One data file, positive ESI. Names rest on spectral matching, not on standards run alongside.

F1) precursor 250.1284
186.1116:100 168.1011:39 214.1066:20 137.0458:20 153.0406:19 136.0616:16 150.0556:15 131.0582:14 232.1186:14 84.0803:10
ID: Ion C10H20NO6+, likely [M+H]+ of C10H19NO6; structure open. Estimated probability 0.95. Retention 0.3 min.
Peak assignments: 232.1186 = C10H18NO5+ (H2O lost) | 214.1066 = C10H16NO4+ (2 H2O lost) | 186.1116 = C9H16NO3+ (CH2O2 + H2O lost) | 168.1011 = C9H14NO2+ (CH6O4 lost) | 150.0556 = C8H8NO2+ (C2H12O4 lost) | 84.0803 = C5H10N+ (C5H10O6 lost)

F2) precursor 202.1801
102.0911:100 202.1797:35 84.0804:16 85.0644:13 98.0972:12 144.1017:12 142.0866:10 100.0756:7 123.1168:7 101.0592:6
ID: Formula C11H23NO2, ion [M+H]+. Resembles 4-Hydroxy-1-(2-hydroxyethyl)-2,2,6,6-tetramethylpiperidine (CC1(C)CC(O)CC(C)(C)N1CCO) but not peak for peak; possibly an isomer. Retention 0.4 min.
Peak assignments: 202.1797 = C11H24NO2+ precursor | 123.1168 = C9H15+ (C2H9NO2 lost) | 102.0911 = C5H12NO+ (C6H12O lost) | 85.0644 = C5H9O+ (C6H15NO lost) | 84.0804 = C5H10N+ (C6H14O2 lost)

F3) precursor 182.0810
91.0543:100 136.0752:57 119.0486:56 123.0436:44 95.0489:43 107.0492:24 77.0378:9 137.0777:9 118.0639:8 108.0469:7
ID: Tyrosine, C9H11NO3, [M+H]+, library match (level 2). SMILES NC(Cc1ccc(O)cc1)C(=O)O. Compound class: Carboxylic acids and derivatives. Retention 0.4 min.
Peak assignments: 136.0752 = C8H10NO+ tyrosine immonium | 123.0436 = C7H7O2+ (C2H5NO lost) | 119.0486 = C8H7O+ (CH5NO2 lost) | 107.0492 = C7H7O+ hydroxybenzyl | 95.0489 = C6H7O+ (piece *c1ccc(O)cc1) | 91.0543 = C7H7+ benzyl/tropylium | 77.0378 = C6H5+ phenyl

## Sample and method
Organism or sample type: Ceratotherium simum simum
MS platform: maXis
Preparation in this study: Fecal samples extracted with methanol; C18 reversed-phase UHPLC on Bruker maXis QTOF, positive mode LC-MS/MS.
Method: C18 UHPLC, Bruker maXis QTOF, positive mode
Material: feces
Extract: methanol
Study: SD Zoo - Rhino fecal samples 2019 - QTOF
Tags: rhino, transition, fecal metabolome
